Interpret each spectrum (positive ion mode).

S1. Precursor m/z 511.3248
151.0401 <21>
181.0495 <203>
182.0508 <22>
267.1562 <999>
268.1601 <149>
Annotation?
Ion formula C26H48NaO8+; adduct and structure open. tR 2.9 min.
Annotated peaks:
  267.1562 C13H24NaO4+
  181.0495 C9H9O4+

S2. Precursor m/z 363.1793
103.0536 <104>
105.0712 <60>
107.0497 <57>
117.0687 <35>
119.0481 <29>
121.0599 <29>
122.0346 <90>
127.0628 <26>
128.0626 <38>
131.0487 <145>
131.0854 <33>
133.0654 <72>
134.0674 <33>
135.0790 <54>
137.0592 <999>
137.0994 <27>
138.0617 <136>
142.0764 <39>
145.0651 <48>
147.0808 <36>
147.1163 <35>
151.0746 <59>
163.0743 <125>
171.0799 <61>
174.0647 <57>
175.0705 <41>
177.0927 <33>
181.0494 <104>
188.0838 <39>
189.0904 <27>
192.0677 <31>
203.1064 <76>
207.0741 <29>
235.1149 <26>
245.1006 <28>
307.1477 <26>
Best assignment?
Tentative: Secoisolariciresinol (C20H26O6, [M+H]+), COc1cc(CC(CO)C(CO)Cc2ccc(O)c(OC)c2)ccc1O, or a close isomer. tR 3.0 min.
Annotated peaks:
  203.1064 C13H15O2+
  189.0904 C12H13O2+
  171.0799 C12H11O+
  151.0746 C9H11O2+
  145.0651 C10H9O+
  137.0592 C8H9O2+
  133.0654 C9H9O+
  131.0487 C9H7O+
  107.0497 C7H7O+
  103.0536 C8H7+

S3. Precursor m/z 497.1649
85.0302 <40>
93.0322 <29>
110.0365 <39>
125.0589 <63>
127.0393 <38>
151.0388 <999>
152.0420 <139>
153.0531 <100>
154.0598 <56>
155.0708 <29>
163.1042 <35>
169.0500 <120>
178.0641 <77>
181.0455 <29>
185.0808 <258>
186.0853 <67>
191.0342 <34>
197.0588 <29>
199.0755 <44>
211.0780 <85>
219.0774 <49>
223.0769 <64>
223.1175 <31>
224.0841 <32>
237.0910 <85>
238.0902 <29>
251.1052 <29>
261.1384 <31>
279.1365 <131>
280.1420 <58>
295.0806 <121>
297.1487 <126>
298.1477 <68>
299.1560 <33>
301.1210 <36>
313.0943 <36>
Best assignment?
Ion C23H29O12+, likely [M+H]+ of C23H28O12; structure open. tR 3.3 min.
Annotated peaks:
  297.1487 C19H21O3+
  295.0806 C14H15O7+
  279.1365 C19H19O2+
  237.0910 C16H13O2+
  223.0769 C15H11O2+
  199.0755 C13H11O2+
  185.0808 C9H13O4+
  169.0500 C8H9O4+
  151.0388 C8H7O3+
  125.0589 C7H9O2+
Possible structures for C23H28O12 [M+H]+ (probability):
  COc1cc(C(=O)OCC2OC(Oc3cc(OC)c(OC)c(OC)c3)C(O)C(O)C2O)ccc1O: 0.52
  something else: 0.48

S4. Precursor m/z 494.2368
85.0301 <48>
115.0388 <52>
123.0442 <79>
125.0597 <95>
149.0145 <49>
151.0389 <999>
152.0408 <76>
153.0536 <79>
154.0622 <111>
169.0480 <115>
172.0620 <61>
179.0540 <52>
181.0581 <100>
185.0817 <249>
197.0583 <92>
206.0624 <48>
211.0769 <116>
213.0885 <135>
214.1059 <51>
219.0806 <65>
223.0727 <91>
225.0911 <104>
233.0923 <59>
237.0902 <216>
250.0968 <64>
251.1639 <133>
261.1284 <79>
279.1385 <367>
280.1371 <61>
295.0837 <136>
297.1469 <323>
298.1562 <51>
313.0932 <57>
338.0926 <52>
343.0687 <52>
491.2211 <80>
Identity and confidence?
Ion C25H36NO9+, likely [M+NH4]+ of C25H32O9; structure open. tR 3.3 min.
Annotated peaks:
  313.0932 C14H17O8+
  297.1469 C19H21O3+
  261.1284 C19H17O+
  251.1639 C15H23O3+
  237.0902 C16H13O2+
  225.0911 C15H13O2+
  219.0806 C16H11O+
  185.0817 C9H13O4+
  179.0540 C6H11O6+
  154.0622 C8H10O3+•
  151.0389 C8H7O3+
  125.0597 C7H9O2+
  123.0442 C7H7O2+
  115.0388 C5H7O3+

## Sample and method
Organism: Homo sapiens
Mass spectrometer: maXis
Preparation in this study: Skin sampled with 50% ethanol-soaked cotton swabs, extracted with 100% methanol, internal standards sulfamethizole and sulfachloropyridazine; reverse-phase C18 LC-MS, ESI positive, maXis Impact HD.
Run details: time: lab visit; method: reverse phase C18, ESI positive, maXis Impact HD; side: Left; material: face skin swab; treatment: immunosuppressant therapy after organ transplant; clinical group: transplant recipients, chronic illness; extract: methanol 100%
Title: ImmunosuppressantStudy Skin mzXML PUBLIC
